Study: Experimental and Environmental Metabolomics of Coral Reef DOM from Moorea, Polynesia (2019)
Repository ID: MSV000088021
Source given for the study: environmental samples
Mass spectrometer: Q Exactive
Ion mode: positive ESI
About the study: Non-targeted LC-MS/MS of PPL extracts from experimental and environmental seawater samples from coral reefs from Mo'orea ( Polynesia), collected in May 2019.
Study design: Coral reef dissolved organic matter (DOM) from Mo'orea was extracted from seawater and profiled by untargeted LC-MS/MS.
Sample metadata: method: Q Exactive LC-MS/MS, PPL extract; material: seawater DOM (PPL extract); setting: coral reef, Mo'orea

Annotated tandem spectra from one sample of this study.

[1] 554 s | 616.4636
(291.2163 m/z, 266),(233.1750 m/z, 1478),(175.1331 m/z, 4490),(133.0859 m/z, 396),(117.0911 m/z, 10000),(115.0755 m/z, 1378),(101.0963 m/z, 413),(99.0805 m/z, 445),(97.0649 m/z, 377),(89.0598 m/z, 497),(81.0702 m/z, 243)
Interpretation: [M+NH4]+ of C30H62O11: PPG (10), CC(O)COC(C)COC(C)COC(C)COC(C)COC(C)COC(C)COC(C)COC(C)COC(C)CO, or an isomer much like it. Estimated probability 0.94.
Structure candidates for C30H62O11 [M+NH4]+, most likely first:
  PPG (10), CC(O)COC(C)COC(C)COC(C)COC(C)COC(C)COC(C)COC(C)COC(C)COC(C)CO (0.48)
  CC(O)COC(C)COC(C)COC(C)COC(C)COCC(C)OCC(C)OCC(C)OCC(C)OCC(C)O (0.10)
  other (0.42)
Peak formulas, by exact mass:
  233.1750: C12H25O4+
  175.1331: C9H19O3+
  117.0911: C6H13O2+
  115.0755: C6H11O2+
  101.0963: C6H13O+
  99.0805: C6H11O+
  89.0598: C4H9O2+

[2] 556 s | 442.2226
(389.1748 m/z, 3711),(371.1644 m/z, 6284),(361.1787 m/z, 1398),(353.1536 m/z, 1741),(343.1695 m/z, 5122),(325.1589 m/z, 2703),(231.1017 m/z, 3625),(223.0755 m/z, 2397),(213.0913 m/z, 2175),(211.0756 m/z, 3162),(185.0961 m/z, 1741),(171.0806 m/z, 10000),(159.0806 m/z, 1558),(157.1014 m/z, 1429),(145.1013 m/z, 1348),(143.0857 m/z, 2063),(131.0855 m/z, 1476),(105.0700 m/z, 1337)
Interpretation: Ion C25H32NO6+, likely [M+NH4]+ of C25H28O6; structure open. Estimated probability 0.97.
Peak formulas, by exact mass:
  389.1748: C25H25O4+
  371.1644: C25H23O3+
  353.1536: C25H21O2+
  343.1695: C24H23O2+
  325.1589: C24H21O+
  231.1017: C14H15O3+
  223.0755: C15H11O2+
  213.0913: C14H13O2+
  211.0756: C14H11O2+
  185.0961: C13H13O+
  171.0806: C12H11O+
  159.0806: C11H11O+
  157.1014: C12H13+
  145.1013: C11H13+
  143.0857: C11H11+
  131.0855: C10H11+
  105.0700: C8H9+

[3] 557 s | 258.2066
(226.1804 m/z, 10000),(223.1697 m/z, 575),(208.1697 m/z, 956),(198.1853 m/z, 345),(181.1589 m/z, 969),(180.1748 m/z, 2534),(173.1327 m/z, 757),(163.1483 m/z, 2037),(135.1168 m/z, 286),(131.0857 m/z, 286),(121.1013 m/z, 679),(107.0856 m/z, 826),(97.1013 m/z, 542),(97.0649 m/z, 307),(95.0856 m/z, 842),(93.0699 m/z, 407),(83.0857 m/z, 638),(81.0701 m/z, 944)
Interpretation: The ion is C14H28NO3+. Estimated probability 1.00.
Peak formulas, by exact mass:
  226.1804: C13H24NO2+
  223.1697: C14H23O2+
  208.1697: C13H22NO+
  181.1589: C12H21O+
  180.1748: C12H22N+
  173.1327: C13H17+
  163.1483: C12H19+
  121.1013: C9H13+
  107.0856: C8H11+
  97.1013: C7H13+
  95.0856: C7H11+
  93.0699: C7H9+
  83.0857: C6H11+
  81.0701: C6H9+

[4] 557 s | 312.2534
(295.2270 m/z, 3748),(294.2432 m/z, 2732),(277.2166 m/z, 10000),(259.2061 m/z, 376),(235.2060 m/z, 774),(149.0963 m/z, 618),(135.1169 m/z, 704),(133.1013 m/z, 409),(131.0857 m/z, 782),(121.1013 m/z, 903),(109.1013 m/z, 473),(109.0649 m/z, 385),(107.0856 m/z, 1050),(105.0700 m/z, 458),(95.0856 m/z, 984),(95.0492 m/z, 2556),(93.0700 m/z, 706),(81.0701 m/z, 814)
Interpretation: The ion is C18H34NO3+. Estimated probability 1.00.
Peak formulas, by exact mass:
  295.2270: C18H31O3+
  294.2432: C18H32NO2+
  277.2166: C18H29O2+
  235.2060: C16H27O+
  149.0963: C10H13O+
  135.1169: C10H15+
  133.1013: C10H13+
  131.0857: C10H11+
  121.1013: C9H13+
  109.1013: C8H13+
  107.0856: C8H11+
  105.0700: C8H9+
  95.0856: C7H11+
  95.0492: C6H7O+
  93.0700: C7H9+
  81.0701: C6H9+

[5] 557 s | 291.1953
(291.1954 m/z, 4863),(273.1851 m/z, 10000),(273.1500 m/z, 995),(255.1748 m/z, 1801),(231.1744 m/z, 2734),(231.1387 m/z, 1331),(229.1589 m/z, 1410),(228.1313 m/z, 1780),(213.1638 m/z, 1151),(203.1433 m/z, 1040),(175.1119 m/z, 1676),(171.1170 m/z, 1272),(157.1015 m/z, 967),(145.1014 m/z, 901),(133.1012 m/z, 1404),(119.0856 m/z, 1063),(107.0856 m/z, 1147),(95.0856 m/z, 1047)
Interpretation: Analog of parthenolide (C=C1C(=O)OC2C1CCC(C)=CCCC1(C)OC21); mass difference +42.0470, +C3H6. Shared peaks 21, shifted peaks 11. Formula C18H26O3, [M+H]+. The scaffold is a hypothesis.
Peak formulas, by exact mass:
  291.1954: precursor
  273.1851: C18H25O2+
  255.1748: C18H23O+
  231.1744: C16H23O+
  231.1387: C15H19O2+
  213.1638: C16H21+
  203.1433: C14H19O+
  175.1119: C12H15O+
  171.1170: C13H15+
  157.1015: C12H13+
  145.1014: C11H13+
  133.1012: C10H13+
  119.0856: C9H11+
  107.0856: C8H11+
  95.0856: C7H11+

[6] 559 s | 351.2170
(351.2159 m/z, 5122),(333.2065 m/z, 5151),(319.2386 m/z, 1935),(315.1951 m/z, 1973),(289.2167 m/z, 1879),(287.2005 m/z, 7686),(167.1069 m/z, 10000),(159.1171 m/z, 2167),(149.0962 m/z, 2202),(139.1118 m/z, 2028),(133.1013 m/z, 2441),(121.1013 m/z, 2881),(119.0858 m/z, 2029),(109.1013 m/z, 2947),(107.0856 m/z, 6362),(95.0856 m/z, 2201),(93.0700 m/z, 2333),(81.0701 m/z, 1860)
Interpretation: The ion is C20H31O5+. Estimated probability 1.00.
Peak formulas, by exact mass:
  351.2159: precursor
  333.2065: C20H29O4+
  315.1951: C20H27O3+
  289.2167: C19H29O2+
  287.2005: C19H27O2+
  167.1069: C10H15O2+
  159.1171: C12H15+
  149.0962: C10H13O+
  139.1118: C9H15O+
  133.1013: C10H13+
  121.1013: C9H13+
  119.0858: C9H11+
  109.1013: C8H13+
  107.0856: C8H11+
  95.0856: C7H11+
  93.0700: C7H9+
  81.0701: C6H9+

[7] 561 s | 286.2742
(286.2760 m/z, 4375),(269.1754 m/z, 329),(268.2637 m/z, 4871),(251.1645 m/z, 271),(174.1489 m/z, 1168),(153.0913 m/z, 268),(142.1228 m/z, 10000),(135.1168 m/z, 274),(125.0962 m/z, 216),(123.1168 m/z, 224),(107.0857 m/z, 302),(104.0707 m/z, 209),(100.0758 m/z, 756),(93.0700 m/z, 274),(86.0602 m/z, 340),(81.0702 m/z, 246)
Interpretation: The ion is C17H36NO2+. Estimated probability 0.99.
Peak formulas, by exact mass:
  286.2760: precursor
  268.2637: C17H34NO+
  174.1489: C9H20NO2+
  142.1228: C8H16NO+
  100.0758: C5H10NO+

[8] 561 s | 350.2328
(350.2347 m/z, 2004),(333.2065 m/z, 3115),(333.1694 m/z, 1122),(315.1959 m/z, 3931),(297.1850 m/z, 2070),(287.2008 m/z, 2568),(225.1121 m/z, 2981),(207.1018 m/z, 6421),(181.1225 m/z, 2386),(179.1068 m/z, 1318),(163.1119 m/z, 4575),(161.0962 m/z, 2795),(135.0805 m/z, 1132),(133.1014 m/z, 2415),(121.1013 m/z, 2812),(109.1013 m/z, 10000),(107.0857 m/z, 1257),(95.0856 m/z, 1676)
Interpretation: Ion C20H32NO4+, likely [M+NH4]+ of C20H28O4; structure open. Estimated probability 0.99.
Peak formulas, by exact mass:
  350.2347: precursor
  333.2065: C20H29O4+
  315.1959: C20H27O3+
  297.1850: C20H25O2+
  287.2008: C19H27O2+
  225.1121: C12H17O4+
  207.1018: C12H15O3+
  181.1225: C11H17O2+
  179.1068: C11H15O2+
  163.1119: C11H15O+
  161.0962: C11H13O+
  135.0805: C9H11O+
  133.1014: C10H13+
  121.1013: C9H13+
  109.1013: C8H13+
  107.0857: C8H11+
  95.0856: C7H11+

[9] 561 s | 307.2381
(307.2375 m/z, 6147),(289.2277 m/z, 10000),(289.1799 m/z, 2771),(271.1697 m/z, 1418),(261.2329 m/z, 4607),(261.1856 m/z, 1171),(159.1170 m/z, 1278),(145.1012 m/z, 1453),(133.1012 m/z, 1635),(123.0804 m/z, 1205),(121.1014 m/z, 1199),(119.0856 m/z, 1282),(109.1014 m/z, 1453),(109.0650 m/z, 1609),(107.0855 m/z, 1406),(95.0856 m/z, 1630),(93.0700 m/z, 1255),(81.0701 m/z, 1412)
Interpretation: The ion is C18H31N2O2+. Estimated probability 1.00.
Peak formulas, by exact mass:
  307.2375: precursor
  289.2277: C18H29N2O+
  261.2329: C17H29N2+
  261.1856: C17H25O2+
  159.1170: C12H15+
  145.1012: C11H13+
  133.1012: C10H13+
  123.0804: C8H11O+
  121.1014: C9H13+
  119.0856: C9H11+
  109.1014: C8H13+
  109.0650: C7H9O+
  107.0855: C8H11+
  95.0856: C7H11+
  93.0700: C7H9+
  81.0701: C6H9+

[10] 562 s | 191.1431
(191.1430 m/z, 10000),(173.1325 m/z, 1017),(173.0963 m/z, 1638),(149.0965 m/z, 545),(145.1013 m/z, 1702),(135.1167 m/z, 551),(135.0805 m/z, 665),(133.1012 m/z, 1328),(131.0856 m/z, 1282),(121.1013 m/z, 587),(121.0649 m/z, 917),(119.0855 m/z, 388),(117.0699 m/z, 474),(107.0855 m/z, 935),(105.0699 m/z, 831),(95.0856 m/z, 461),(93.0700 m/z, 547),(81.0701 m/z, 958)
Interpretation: The ion is C13H19O+. Estimated probability 1.00.
Peak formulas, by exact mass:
  191.1430: precursor
  173.1325: C13H17+
  149.0965: C10H13O+
  145.1013: C11H13+
  135.1167: C10H15+
  135.0805: C9H11O+
  133.1012: C10H13+
  131.0856: C10H11+
  121.1013: C9H13+
  121.0649: C8H9O+
  119.0855: C9H11+
  117.0699: C9H9+
  107.0855: C8H11+
  105.0699: C8H9+
  95.0856: C7H11+
  93.0700: C7H9+
  81.0701: C6H9+

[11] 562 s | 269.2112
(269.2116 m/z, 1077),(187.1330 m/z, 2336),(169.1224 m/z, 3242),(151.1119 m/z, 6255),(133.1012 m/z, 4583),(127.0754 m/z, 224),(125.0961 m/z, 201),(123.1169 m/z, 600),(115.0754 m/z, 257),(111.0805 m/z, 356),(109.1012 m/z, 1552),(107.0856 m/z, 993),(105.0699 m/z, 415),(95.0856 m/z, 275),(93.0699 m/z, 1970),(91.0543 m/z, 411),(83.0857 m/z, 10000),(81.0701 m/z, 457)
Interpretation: The ion is C16H29O3+. Estimated probability 0.99.
Peak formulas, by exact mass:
  269.2116: precursor
  187.1330: C10H19O3+
  169.1224: C10H17O2+
  151.1119: C10H15O+
  133.1012: C10H13+
  123.1169: C9H15+
  109.1012: C8H13+
  107.0856: C8H11+
  105.0699: C8H9+
  93.0699: C7H9+
  91.0543: C7H7+
  83.0857: C6H11+
  81.0701: C6H9+

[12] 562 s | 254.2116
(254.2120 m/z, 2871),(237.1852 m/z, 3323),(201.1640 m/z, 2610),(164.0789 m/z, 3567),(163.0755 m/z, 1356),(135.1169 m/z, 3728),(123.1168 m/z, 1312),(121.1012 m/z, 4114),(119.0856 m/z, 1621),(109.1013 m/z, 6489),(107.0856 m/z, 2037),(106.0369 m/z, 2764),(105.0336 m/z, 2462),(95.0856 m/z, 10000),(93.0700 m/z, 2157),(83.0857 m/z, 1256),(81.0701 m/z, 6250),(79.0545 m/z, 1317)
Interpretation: The ion is C15H28NO2+. Estimated probability 0.97.
Peak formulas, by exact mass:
  254.2120: precursor
  237.1852: C15H25O2+
  201.1640: C15H21+
  135.1169: C10H15+
  123.1168: C9H15+
  121.1012: C9H13+
  119.0856: C9H11+
  109.1013: C8H13+
  107.0856: C8H11+
  105.0336: C7H5O+
  95.0856: C7H11+
  93.0700: C7H9+
  83.0857: C6H11+
  81.0701: C6H9+
  79.0545: C6H7+

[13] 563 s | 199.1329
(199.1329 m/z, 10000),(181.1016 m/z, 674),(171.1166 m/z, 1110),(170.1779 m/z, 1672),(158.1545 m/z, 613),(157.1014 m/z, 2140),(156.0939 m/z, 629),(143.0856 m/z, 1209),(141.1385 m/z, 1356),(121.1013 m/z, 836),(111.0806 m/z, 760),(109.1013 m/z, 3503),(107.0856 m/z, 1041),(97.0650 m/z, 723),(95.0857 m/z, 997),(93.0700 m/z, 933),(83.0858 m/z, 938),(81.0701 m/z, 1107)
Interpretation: The ion is C11H19O3+. Estimated probability 1.00.
Peak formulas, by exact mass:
  199.1329: precursor
  121.1013: C9H13+
  111.0806: C7H11O+
  109.1013: C8H13+
  107.0856: C8H11+
  97.0650: C6H9O+
  95.0857: C7H11+
  93.0700: C7H9+
  83.0858: C6H11+
  81.0701: C6H9+

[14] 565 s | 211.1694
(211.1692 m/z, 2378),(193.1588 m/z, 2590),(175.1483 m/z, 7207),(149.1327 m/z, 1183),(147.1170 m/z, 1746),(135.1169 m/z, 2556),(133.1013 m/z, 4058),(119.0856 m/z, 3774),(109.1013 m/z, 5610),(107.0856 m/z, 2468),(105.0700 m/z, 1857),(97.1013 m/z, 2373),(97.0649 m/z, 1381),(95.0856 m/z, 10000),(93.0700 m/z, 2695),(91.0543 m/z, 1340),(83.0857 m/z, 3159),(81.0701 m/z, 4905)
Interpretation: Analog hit: 3-hydroxylauric acid | CCCCCCCCCC(O)CC(=O)O | [M+H-H2O]+ | delta +12.0000 | +C. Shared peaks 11, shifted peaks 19. Ion formula C13H23O2+. Treat the relationship as a lead only.
Peak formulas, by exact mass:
  211.1692: precursor
  193.1588: C13H21O+
  175.1483: C13H19+
  149.1327: C11H17+
  147.1170: C11H15+
  135.1169: C10H15+
  133.1013: C10H13+
  109.1013: C8H13+
  107.0856: C8H11+
  105.0700: C8H9+
  97.1013: C7H13+
  97.0649: C6H9O+
  95.0856: C7H11+
  93.0700: C7H9+
  91.0543: C7H7+
  83.0857: C6H11+
  81.0701: C6H9+

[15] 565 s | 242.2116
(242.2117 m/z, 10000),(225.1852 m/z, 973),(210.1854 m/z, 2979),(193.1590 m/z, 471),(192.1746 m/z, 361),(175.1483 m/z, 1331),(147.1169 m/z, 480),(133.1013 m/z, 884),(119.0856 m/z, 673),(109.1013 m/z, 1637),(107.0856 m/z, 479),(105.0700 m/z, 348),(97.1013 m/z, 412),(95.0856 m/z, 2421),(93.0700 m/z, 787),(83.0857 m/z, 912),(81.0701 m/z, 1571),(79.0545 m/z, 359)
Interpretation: The ion is C14H28NO2+. Estimated probability 1.00.
Peak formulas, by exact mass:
  242.2117: precursor
  225.1852: C14H25O2+
  210.1854: C13H24NO+
  193.1590: C13H21O+
  192.1746: C13H22N+
  175.1483: C13H19+
  147.1169: C11H15+
  133.1013: C10H13+
  119.0856: C9H11+
  109.1013: C8H13+
  107.0856: C8H11+
  105.0700: C8H9+
  97.1013: C7H13+
  95.0856: C7H11+
  93.0700: C7H9+
  83.0857: C6H11+
  81.0701: C6H9+
  79.0545: C6H7+

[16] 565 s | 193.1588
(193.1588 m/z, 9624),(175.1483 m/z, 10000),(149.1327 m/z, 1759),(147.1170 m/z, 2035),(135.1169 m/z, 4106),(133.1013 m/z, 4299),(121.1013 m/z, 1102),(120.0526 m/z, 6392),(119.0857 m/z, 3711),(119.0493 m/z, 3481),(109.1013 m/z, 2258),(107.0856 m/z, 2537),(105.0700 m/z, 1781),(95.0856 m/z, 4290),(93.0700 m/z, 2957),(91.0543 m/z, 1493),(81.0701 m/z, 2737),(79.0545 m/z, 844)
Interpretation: The ion is C13H21O+. May be an in-source fragment. Estimated probability 1.00.
Peak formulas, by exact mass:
  193.1588: precursor
  175.1483: C13H19+
  149.1327: C11H17+
  147.1170: C11H15+
  135.1169: C10H15+
  133.1013: C10H13+
  121.1013: C9H13+
  119.0857: C9H11+
  109.1013: C8H13+
  107.0856: C8H11+
  105.0700: C8H9+
  95.0856: C7H11+
  93.0700: C7H9+
  91.0543: C7H7+
  81.0701: C6H9+
  79.0545: C6H7+

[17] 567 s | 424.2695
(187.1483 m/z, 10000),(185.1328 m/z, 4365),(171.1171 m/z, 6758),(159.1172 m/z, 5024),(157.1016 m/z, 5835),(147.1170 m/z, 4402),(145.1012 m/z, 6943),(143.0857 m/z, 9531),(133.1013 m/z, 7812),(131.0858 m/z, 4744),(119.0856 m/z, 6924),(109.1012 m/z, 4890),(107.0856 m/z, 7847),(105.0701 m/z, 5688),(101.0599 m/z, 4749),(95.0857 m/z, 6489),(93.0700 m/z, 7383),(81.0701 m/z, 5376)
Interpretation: The ion is C23H38NO6+. Estimated probability 0.99.
Peak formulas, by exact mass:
  187.1483: C14H19+
  185.1328: C14H17+
  171.1171: C13H15+
  159.1172: C12H15+
  157.1016: C12H13+
  147.1170: C11H15+
  145.1012: C11H13+
  143.0857: C11H11+
  133.1013: C10H13+
  131.0858: C10H11+
  119.0856: C9H11+
  109.1012: C8H13+
  107.0856: C8H11+
  105.0701: C8H9+
  101.0599: C5H9O2+
  95.0857: C7H11+
  93.0700: C7H9+
  81.0701: C6H9+

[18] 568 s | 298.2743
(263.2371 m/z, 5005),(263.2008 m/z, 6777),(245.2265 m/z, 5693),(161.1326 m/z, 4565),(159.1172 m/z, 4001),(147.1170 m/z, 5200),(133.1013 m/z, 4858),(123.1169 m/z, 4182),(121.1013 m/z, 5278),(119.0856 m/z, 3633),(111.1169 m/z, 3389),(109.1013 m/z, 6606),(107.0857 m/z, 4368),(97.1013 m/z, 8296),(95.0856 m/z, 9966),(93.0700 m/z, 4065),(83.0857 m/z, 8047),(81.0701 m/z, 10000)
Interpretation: The ion is C18H36NO2+. Estimated probability 1.00.
Peak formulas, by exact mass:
  263.2371: C18H31O+
  245.2265: C18H29+
  161.1326: C12H17+
  159.1172: C12H15+
  147.1170: C11H15+
  133.1013: C10H13+
  123.1169: C9H15+
  121.1013: C9H13+
  119.0856: C9H11+
  111.1169: C8H15+
  109.1013: C8H13+
  107.0857: C8H11+
  97.1013: C7H13+
  95.0856: C7H11+
  93.0700: C7H9+
  83.0857: C6H11+
  81.0701: C6H9+

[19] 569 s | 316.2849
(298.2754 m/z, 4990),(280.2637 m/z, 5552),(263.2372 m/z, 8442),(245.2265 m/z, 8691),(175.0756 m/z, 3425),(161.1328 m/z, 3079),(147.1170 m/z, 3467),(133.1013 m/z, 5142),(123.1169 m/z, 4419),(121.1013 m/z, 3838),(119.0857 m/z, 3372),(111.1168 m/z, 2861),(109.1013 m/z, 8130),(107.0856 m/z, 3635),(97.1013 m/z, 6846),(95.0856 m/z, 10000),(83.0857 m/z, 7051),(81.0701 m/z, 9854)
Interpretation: The ion is C18H38NO3+. Estimated probability 1.00.
Peak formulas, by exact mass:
  280.2637: C18H34NO+
  263.2372: C18H31O+
  245.2265: C18H29+
  161.1328: C12H17+
  147.1170: C11H15+
  133.1013: C10H13+
  123.1169: C9H15+
  121.1013: C9H13+
  119.0857: C9H11+
  111.1168: C8H15+
  109.1013: C8H13+
  107.0856: C8H11+
  97.1013: C7H13+
  95.0856: C7H11+
  83.0857: C6H11+
  81.0701: C6H9+

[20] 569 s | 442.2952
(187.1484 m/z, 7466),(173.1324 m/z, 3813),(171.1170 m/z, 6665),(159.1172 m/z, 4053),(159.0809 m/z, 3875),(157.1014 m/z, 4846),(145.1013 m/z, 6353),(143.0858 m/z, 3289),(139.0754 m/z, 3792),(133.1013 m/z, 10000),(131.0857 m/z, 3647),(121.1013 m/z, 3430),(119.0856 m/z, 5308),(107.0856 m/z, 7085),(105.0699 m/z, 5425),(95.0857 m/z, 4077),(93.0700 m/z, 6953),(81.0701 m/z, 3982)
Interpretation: The ion is C27H40NO4+. Estimated probability 0.95.
Peak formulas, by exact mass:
  187.1484: C14H19+
  173.1324: C13H17+
  171.1170: C13H15+
  159.1172: C12H15+
  159.0809: C11H11O+
  157.1014: C12H13+
  145.1013: C11H13+
  143.0858: C11H11+
  139.0754: C8H11O2+
  133.1013: C10H13+
  131.0857: C10H11+
  121.1013: C9H13+
  119.0856: C9H11+
  107.0856: C8H11+
  105.0699: C8H9+
  95.0857: C7H11+
  93.0700: C7H9+
  81.0701: C6H9+

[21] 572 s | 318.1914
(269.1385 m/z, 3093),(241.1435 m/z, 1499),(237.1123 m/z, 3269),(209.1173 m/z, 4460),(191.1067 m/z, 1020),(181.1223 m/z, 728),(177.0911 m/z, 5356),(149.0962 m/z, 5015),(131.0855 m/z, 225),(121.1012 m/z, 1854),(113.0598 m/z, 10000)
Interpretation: Ion C15H28NO6+, likely [M+NH4]+ of C15H24O6; structure open. Estimated probability 0.99.
Peak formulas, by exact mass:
  269.1385: C14H21O5+
  241.1435: C13H21O4+
  237.1123: C13H17O4+
  209.1173: C12H17O3+
  191.1067: C12H15O2+
  181.1223: C11H17O2+
  149.0962: C10H13O+
  121.1012: C9H13+
  113.0598: C6H9O2+

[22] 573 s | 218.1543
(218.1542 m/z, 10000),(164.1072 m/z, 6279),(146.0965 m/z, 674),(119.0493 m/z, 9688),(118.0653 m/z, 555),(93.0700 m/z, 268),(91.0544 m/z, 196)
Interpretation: Ion C14H20NO+, likely [M+H]+ of C14H19NO; structure open. Estimated probability 0.98.
Peak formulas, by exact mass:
  218.1542: precursor
  164.1072: C10H14NO+
  146.0965: C10H12N+
  119.0493: C8H7O+
  118.0653: C8H8N+

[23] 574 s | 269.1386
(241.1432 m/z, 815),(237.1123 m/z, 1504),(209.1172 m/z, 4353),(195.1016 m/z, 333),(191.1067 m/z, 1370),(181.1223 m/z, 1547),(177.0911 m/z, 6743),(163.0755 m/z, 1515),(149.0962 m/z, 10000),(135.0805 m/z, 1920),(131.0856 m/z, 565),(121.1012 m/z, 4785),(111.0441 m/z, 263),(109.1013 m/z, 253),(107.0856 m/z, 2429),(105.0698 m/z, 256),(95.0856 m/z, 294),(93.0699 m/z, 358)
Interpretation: The ion is C14H21O5+. Estimated probability 1.00.
Peak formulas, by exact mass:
  241.1432: C13H21O4+
  237.1123: C13H17O4+
  209.1172: C12H17O3+
  191.1067: C12H15O2+
  181.1223: C11H17O2+
  177.0911: C11H13O2+
  163.0755: C10H11O2+
  149.0962: C10H13O+
  135.0805: C9H11O+
  131.0856: C10H11+
  121.1012: C9H13+
  107.0856: C8H11+

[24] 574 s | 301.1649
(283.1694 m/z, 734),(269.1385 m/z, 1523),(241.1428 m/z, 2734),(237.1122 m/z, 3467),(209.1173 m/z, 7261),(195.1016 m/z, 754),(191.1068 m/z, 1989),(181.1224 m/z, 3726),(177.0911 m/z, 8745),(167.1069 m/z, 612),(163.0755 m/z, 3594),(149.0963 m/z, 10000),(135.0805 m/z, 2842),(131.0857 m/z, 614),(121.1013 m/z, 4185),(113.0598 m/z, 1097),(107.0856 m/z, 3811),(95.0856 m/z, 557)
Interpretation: Ion C15H25O6+, likely [M+H]+ of C15H24O6; structure open. Estimated probability 0.96.
Peak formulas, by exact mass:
  269.1385: C14H21O5+
  241.1428: C13H21O4+
  237.1122: C13H17O4+
  209.1173: C12H17O3+
  195.1016: C11H15O3+
  191.1068: C12H15O2+
  181.1224: C11H17O2+
  167.1069: C10H15O2+
  163.0755: C10H11O2+
  149.0963: C10H13O+
  135.0805: C9H11O+
  131.0857: C10H11+
  121.1013: C9H13+
  113.0598: C6H9O2+
  107.0856: C8H11+
  95.0856: C7H11+

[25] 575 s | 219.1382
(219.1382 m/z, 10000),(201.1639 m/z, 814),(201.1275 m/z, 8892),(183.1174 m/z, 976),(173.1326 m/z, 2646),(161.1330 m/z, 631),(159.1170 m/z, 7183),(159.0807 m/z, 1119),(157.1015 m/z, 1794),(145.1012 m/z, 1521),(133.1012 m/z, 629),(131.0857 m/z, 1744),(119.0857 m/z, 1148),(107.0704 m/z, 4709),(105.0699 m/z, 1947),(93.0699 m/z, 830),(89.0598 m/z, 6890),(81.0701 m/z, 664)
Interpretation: The ion is C14H19O2+. Estimated probability 1.00.
Peak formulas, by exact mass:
  219.1382: precursor
  201.1275: C14H17O+
  183.1174: C14H15+
  173.1326: C13H17+
  161.1330: C12H17+
  159.1170: C12H15+
  159.0807: C11H11O+
  157.1015: C12H13+
  145.1012: C11H13+
  133.1012: C10H13+
  131.0857: C10H11+
  119.0857: C9H11+
  105.0699: C8H9+
  93.0699: C7H9+
  81.0701: C6H9+

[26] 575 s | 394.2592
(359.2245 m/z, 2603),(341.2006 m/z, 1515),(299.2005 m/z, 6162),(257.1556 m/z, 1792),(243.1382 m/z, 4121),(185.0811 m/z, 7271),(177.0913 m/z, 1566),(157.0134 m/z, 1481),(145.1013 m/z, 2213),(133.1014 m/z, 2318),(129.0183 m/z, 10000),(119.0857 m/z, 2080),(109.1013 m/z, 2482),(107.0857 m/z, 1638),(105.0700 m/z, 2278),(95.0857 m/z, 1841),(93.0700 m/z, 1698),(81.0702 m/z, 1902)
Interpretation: Ion C22H36NO5+, likely [M+NH4]+ of C22H32O5; structure open. Estimated probability 0.96.
Peak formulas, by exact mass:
  299.2005: C20H27O2+
  185.0811: C9H13O4+
  177.0913: C11H13O2+
  157.0134: C6H5O5+
  145.1013: C11H13+
  133.1014: C10H13+
  129.0183: C5H5O4+
  119.0857: C9H11+
  109.1013: C8H13+
  107.0857: C8H11+
  105.0700: C8H9+
  95.0857: C7H11+
  93.0700: C7H9+
  81.0702: C6H9+

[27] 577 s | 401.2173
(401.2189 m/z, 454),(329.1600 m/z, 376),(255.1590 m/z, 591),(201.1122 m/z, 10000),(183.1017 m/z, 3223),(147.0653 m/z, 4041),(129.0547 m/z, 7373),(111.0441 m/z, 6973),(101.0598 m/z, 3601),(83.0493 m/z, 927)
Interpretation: The ion is C20H33O8+. Class: Carboxylic acids and derivatives. Estimated probability 1.00.
Peak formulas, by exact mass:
  401.2189: precursor
  255.1590: C14H23O4+
  201.1122: C10H17O4+
  183.1017: C10H15O3+
  147.0653: C6H11O4+
  129.0547: C6H9O3+
  111.0441: C6H7O2+
  101.0598: C5H9O2+
  83.0493: C5H7O+

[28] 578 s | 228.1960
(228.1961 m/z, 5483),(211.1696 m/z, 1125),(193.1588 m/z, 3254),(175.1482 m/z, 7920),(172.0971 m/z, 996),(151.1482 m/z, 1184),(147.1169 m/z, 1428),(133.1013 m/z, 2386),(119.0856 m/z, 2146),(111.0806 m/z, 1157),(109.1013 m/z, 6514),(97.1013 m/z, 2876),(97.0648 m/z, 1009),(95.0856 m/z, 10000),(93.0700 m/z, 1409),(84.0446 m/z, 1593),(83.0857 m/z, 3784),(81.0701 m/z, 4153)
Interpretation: The ion is C13H26NO2+. Estimated probability 1.00.
Peak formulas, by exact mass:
  228.1961: precursor
  211.1696: C13H23O2+
  193.1588: C13H21O+
  175.1482: C13H19+
  151.1482: C11H19+
  147.1169: C11H15+
  133.1013: C10H13+
  119.0856: C9H11+
  111.0806: C7H11O+
  109.1013: C8H13+
  97.1013: C7H13+
  97.0648: C6H9O+
  95.0856: C7H11+
  93.0700: C7H9+
  84.0446: C4H6NO+
  83.0857: C6H11+
  81.0701: C6H9+

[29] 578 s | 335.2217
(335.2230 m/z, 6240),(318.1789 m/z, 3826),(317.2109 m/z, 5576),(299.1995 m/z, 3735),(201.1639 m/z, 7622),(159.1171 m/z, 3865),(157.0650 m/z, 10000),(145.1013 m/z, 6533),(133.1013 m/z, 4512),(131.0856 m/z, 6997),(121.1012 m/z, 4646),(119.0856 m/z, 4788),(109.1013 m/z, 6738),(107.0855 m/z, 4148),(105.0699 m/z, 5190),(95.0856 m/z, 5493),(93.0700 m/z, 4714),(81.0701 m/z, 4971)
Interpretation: Ion C20H31O4+, likely [M+H]+ of C20H30O4; structure open. Estimated probability 0.94.
Peak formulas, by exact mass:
  335.2230: precursor
  317.2109: C20H29O3+
  201.1639: C15H21+
  159.1171: C12H15+
  157.0650: C11H9O+
  145.1013: C11H13+
  133.1013: C10H13+
  131.0856: C10H11+
  121.1012: C9H13+
  119.0856: C9H11+
  109.1013: C8H13+
  107.0855: C8H11+
  105.0699: C8H9+
  95.0856: C7H11+
  93.0700: C7H9+
  81.0701: C6H9+
